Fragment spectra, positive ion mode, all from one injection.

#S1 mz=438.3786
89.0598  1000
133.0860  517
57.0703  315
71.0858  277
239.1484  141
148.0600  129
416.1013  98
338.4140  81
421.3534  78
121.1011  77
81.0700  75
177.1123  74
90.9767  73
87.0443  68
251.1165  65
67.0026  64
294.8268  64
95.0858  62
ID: Likely formula C23H48O6 ([M+NH4]+, ion C23H52NO6+). Likely class: Organooxygen compounds. tR 449 s.
Peak formulas, by exact mass: 421.3534 C23H49O6+ (NH3 lost); 239.1484 C10H23O6+ (C13H29N lost); 121.1011 C9H13+; 95.0858 C7H11+; 87.0443 C4H7O2+; 81.0700 C6H9+; 71.0858 C5H11+; 67.0026 H3O4+; 57.0703 C4H9+
Ranked candidates for C23H48O6 [M+NH4]+: 2-[2-[2-[2-(2-tridecoxyethoxy)ethoxy]ethoxy]ethoxy]ethanol, CCCCCCCCCCCCCOCCOCCOCCOCCOCCO: 0.30; other: 0.70

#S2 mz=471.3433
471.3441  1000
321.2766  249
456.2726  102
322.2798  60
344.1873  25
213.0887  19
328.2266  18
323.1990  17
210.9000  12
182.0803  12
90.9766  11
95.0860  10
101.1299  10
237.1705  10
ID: No annotation. tR 450 s.

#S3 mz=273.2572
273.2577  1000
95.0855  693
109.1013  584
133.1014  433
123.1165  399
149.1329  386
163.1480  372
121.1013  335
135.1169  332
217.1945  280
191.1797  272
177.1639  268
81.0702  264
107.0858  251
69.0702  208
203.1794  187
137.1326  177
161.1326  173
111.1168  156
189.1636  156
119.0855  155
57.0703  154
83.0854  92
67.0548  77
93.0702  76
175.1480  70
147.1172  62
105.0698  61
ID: Ion formula C20H33+; adduct and structure open. tR 455 s.
Peak formulas, by exact mass: 273.2577 precursor; 217.1945 C16H25+ (C4H8 lost); 203.1794 C15H23+ (C5H10 lost); 191.1797 C14H23+ (C6H10 lost); 189.1636 C14H21+ (C6H12 lost); 177.1639 C13H21+ (C7H12 lost); 175.1480 C13H19+ (C7H14 lost); 163.1480 C12H19+ (C8H14 lost); 161.1326 C12H17+ (C8H16 lost); 149.1329 C11H17+ (C9H16 lost); 147.1172 C11H15+ (C9H18 lost); 137.1326 C10H17+ (C10H16 lost); 135.1169 C10H15+ (C10H18 lost); 133.1014 C10H13+ (C10H20 lost); 123.1165 C9H15+ (C11H18 lost); 121.1013 C9H13+ (C11H20 lost); 119.0855 C9H11+ (C11H22 lost); 111.1168 C8H15+ (C12H18 lost); 109.1013 C8H13+ (C12H20 lost); 107.0858 C8H11+ (C12H22 lost); 105.0698 C8H9+ (C12H24 lost); 95.0855 C7H11+ (C13H22 lost); 93.0702 C7H9+ (C13H24 lost); 83.0854 C6H11+ (C14H22 lost); 81.0702 C6H9+ (C14H24 lost); 69.0702 C5H9+; 67.0548 C5H7+; 57.0703 C4H9+

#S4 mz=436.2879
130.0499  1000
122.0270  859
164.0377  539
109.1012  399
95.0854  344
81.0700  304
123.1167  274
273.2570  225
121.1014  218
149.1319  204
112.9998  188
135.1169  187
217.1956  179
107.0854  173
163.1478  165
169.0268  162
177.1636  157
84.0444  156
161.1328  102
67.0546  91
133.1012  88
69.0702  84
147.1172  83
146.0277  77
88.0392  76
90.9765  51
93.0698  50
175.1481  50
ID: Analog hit: a known compound | CC(=O)NC(CSCC=C(C)CCC=C(C)CCC=C(C)C)C(=O)O | [M+H]+ | delta +68.0626 | +C5H8. 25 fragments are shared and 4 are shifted. Formula C25H41NO3S, [M+H]+. The formula is firmer than the structure. tR 456 s.
Peak formulas, by exact mass: 273.2570 C20H33+ (C5H9NO3S lost); 217.1956 C16H25+; 177.1636 C13H21+; 175.1481 C13H19+; 164.0377 C5H10NO3S+; 163.1478 C12H19+; 161.1328 C12H17+; 149.1319 C11H17+; 147.1172 C11H15+; 146.0277 C5H8NO2S+; 135.1169 C10H15+; 130.0499 C5H8NO3+; 123.1167 C9H15+; 122.0270 C3H8NO2S+; 121.1014 C9H13+; 109.1012 C8H13+; 107.0854 C8H11+; 95.0854 C7H11+; 93.0698 C7H9+; 88.0392 C3H6NO2+; 84.0444 C4H6NO+; 81.0700 C6H9+; 69.0702 C5H9+; 67.0546 C5H7+

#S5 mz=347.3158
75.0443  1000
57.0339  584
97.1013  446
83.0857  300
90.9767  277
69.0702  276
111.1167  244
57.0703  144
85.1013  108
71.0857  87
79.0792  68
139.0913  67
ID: Likely formula C20H42O4 ([M+H]+, ion C20H43O4+). tR 460 s.
Peak formulas, by exact mass: 111.1167 C8H15+; 97.1013 C7H13+; 85.1013 C6H13+; 83.0857 C6H11+; 75.0443 C3H7O2+; 71.0857 C5H11+; 69.0702 C5H9+; 57.0703 C4H9+; 57.0339 C3H5O+
Ranked candidates for C20H42O4 [M+H]+: 3-(2-hydroxyheptadecoxy)propane-1,2-diol, CCCCCCCCCCCCCCCC(O)COCC(O)CO: 0.05; 1-O-(2R-methoxy-hexadecyl)-glycerol, CCCCCCCCCCCCCCC(COCC(O)CO)OC: 0.05; other: 0.90

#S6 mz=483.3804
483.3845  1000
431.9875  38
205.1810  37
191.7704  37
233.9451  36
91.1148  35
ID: Unknown. tR 463 s.

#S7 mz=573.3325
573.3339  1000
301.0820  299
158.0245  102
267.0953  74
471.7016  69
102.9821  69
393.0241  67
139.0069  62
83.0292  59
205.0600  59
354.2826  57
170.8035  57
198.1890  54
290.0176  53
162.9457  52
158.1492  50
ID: Unassigned. tR 463 s.

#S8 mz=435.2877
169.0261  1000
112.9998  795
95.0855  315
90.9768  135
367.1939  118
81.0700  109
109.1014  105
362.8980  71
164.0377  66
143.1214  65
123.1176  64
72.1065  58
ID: Likely formula C22H43O6P ([M+H]+, ion C22H44O6P+). tR 465 s.
Peak formulas, by exact mass: 169.0261 C4H10O5P+; 123.1176 C9H15+; 112.9998 CH6O4P+; 109.1014 C8H13+; 95.0855 C7H11+; 81.0700 C6H9+
Ranked candidates for C22H43O6P [M+H]+: CCCCCCCCC=CCCCCCCC=COCC(O)COP(=O)(O)OC (in silico): 0.15; other: 0.85

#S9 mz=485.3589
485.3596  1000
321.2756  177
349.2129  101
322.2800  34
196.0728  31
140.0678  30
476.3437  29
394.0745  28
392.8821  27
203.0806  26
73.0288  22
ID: Not annotated. tR 468 s.

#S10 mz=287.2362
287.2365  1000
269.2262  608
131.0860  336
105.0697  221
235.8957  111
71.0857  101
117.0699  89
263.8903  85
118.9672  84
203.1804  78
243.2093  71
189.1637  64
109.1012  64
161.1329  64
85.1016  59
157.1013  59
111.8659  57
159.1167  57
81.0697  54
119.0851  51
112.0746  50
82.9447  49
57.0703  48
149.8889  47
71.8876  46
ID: Ion formula C20H31O+; adduct and structure open. Likely class: Fatty Acyls. tR 469 s.
Peak formulas, by exact mass: 287.2365 precursor; 269.2262 C20H29+ (H2O lost); 203.1804 C15H23+ (C5H8O lost); 189.1637 C14H21+ (C6H10O lost); 161.1329 C12H17+ (C8H14O lost); 159.1167 C12H15+ (C8H16O lost); 157.1013 C12H13+ (C8H18O lost); 131.0860 C10H11+ (C10H20O lost); 119.0851 C9H11+ (C11H20O lost); 117.0699 C9H9+ (C11H22O lost); 109.1012 C8H13+ (C12H18O lost); 105.0697 C8H9+ (C12H22O lost); 85.1016 C6H13+; 81.0697 C6H9+; 71.0857 C5H11+; 57.0703 C4H9+

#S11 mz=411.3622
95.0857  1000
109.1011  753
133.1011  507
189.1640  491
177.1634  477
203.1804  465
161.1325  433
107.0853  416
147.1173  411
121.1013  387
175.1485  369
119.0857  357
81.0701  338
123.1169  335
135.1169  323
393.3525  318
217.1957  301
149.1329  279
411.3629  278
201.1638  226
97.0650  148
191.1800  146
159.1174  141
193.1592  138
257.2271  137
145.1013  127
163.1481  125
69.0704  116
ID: Ion formula C29H47O+; adduct and structure open. Likely class: Prenol lipids. tR 472 s.
Peak formulas, by exact mass: 411.3629 precursor; 393.3525 C29H45+ (H2O lost); 257.2271 C19H29+ (C10H18O lost); 217.1957 C16H25+ (C13H22O lost); 203.1804 C15H23+; 201.1638 C15H21+; 193.1592 C13H21O+; 191.1800 C14H23+; 189.1640 C14H21+; 177.1634 C13H21+; 175.1485 C13H19+; 163.1481 C12H19+; 161.1325 C12H17+; 159.1174 C12H15+; 149.1329 C11H17+; 147.1173 C11H15+; 145.1013 C11H13+; 135.1169 C10H15+; 133.1011 C10H13+; 123.1169 C9H15+; 121.1013 C9H13+; 119.0857 C9H11+; 109.1011 C8H13+; 107.0853 C8H11+; 97.0650 C6H9O+; 95.0857 C7H11+; 81.0701 C6H9+; 69.0704 C5H9+

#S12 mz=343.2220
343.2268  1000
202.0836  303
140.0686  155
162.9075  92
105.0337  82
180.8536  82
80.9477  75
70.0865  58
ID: Unassigned. tR 472 s.

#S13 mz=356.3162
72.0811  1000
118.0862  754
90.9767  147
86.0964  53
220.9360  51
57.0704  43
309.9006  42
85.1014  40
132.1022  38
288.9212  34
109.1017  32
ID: Likely formula C21H41NO3 ([M+H]+, ion C21H42NO3+). Likely class: Carboxylic acids and derivatives. tR 474 s.
Peak formulas, by exact mass: 118.0862 C5H12NO2+; 86.0964 C5H12N+; 85.1014 C6H13+; 72.0811 C4H10N+; 57.0704 C4H9+
Ranked candidates for C21H41NO3 [M+H]+: N-Palmitoyl valine, CCCCCCCCCCCCCCCC(=O)NC(C(=O)O)C(C)C: 0.30; 2-(hexadecanoylamino)pentanoic acid, CCCCCCCCCCCCCCCC(=O)NC(CCC)C(=O)O: 0.04; other: 0.66

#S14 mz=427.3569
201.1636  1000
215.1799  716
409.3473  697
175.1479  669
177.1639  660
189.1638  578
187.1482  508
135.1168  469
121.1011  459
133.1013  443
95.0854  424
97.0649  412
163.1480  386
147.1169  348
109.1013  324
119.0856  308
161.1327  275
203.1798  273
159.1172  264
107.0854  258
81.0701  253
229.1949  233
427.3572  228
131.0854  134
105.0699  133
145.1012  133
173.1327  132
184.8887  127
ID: Ion formula C29H47O2+; adduct and structure open. tR 479 s.
Peak formulas, by exact mass: 427.3572 precursor; 409.3473 C29H45O+ (H2O lost); 229.1949 C17H25+ (C12H22O2 lost); 215.1799 C16H23+; 203.1798 C15H23+; 201.1636 C15H21+; 189.1638 C14H21+; 187.1482 C14H19+; 177.1639 C13H21+; 175.1479 C13H19+; 173.1327 C13H17+; 163.1480 C12H19+; 161.1327 C12H17+; 159.1172 C12H15+; 147.1169 C11H15+; 145.1012 C11H13+; 135.1168 C10H15+; 133.1013 C10H13+; 131.0854 C10H11+; 121.1011 C9H13+; 119.0856 C9H11+; 109.1013 C8H13+; 107.0854 C8H11+; 105.0699 C8H9+; 97.0649 C6H9O+; 95.0854 C7H11+; 81.0701 C6H9+

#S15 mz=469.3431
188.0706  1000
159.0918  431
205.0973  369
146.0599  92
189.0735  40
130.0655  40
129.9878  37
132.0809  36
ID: Ion formula C29H45N2O3+; adduct and structure open. Likely class: Carboxylic acids and derivatives. tR 483 s.
Peak formulas, by exact mass: 205.0973 C11H13N2O2+; 188.0706 C11H10NO2+; 159.0918 C10H11N2+; 146.0599 C9H8NO+; 130.0655 C9H8N+

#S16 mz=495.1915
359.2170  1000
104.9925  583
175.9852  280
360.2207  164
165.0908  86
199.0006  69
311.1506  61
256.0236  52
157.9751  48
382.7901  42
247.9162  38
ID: Unknown. tR 484 s.

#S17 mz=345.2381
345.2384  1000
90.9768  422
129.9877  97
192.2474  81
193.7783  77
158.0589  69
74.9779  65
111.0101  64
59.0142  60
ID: Unknown. tR 486 s.

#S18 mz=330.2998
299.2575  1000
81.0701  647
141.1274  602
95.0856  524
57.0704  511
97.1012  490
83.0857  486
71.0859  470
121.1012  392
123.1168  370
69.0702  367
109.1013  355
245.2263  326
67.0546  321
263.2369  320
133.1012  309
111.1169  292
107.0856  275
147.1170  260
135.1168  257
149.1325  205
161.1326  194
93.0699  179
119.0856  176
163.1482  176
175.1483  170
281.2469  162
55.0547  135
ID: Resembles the [M+NH4]+ spectrum of MG 18:2 (m/z 372.3108); the precursor differs by -C2H2O. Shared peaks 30, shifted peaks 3. Ion C19H40NO3+, neutral C19H36O3. The link is tentative. tR 486 s.
Peak formulas, by exact mass: 263.2369 C18H31O+ (CH9NO2 lost); 245.2263 C18H29+ (CH11NO3 lost); 175.1483 C13H19+ (C6H21NO3 lost); 163.1482 C12H19+ (C7H21NO3 lost); 161.1326 C12H17+ (C7H23NO3 lost); 149.1325 C11H17+ (C8H23NO3 lost); 147.1170 C11H15+ (C8H25NO3 lost); 141.1274 C9H17O+ (C10H23NO2 lost); 135.1168 C10H15+ (C9H25NO3 lost); 133.1012 C10H13+ (C9H27NO3 lost); 123.1168 C9H15+; 121.1012 C9H13+; 119.0856 C9H11+; 111.1169 C8H15+; 109.1013 C8H13+; 107.0856 C8H11+; 97.1012 C7H13+; 95.0856 C7H11+; 93.0699 C7H9+; 83.0857 C6H11+; 81.0701 C6H9+; 71.0859 C5H11+; 69.0702 C5H9+; 57.0704 C4H9+; 55.0547 C4H7+

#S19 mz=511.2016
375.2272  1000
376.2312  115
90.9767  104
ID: Unassigned. tR 488 s.

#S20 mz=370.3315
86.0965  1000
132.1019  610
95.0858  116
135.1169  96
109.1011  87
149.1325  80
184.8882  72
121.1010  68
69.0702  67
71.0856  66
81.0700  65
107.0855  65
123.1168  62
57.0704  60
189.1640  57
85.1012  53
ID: Likely formula C22H43NO3 ([M+H]+, ion C22H44NO3+). Likely class: Carboxylic acids and derivatives. tR 488 s.
Peak formulas, by exact mass: 189.1640 C14H21+ (C8H23NO3 lost); 149.1325 C11H17+; 135.1169 C10H15+; 132.1019 C6H14NO2+; 123.1168 C9H15+; 121.1010 C9H13+; 109.1011 C8H13+; 107.0855 C8H11+; 95.0858 C7H11+; 86.0965 C5H12N+; 85.1012 C6H13+; 81.0700 C6H9+; 71.0856 C5H11+; 69.0702 C5H9+; 57.0704 C4H9+
Ranked candidates for C22H43NO3 [M+H]+: Leu-C16:0, CCCCCCCCCCCCCCCC(=O)NC(CC(C)C)C(=O)O: 0.30; N-Palmitoyl isoleucine, CCCCCCCCCCCCCCCC(=O)NC(C(=O)O)C(C)CC: 0.09; other: 0.61

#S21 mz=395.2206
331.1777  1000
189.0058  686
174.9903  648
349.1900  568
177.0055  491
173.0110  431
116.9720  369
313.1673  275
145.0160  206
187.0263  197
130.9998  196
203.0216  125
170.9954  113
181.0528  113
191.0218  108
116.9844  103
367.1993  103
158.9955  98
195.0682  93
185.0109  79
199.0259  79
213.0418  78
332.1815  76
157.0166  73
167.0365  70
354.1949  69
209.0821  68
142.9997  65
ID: Not annotated. tR 491 s.

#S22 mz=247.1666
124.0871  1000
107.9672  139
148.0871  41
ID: Ion formula C12H19N6+; adduct and structure open. tR 492 s.
Peak formulas, by exact mass: 148.0871 C8H10N3+ (C4H9N3 lost); 124.0871 C6H10N3+ (C6H9N3 lost)
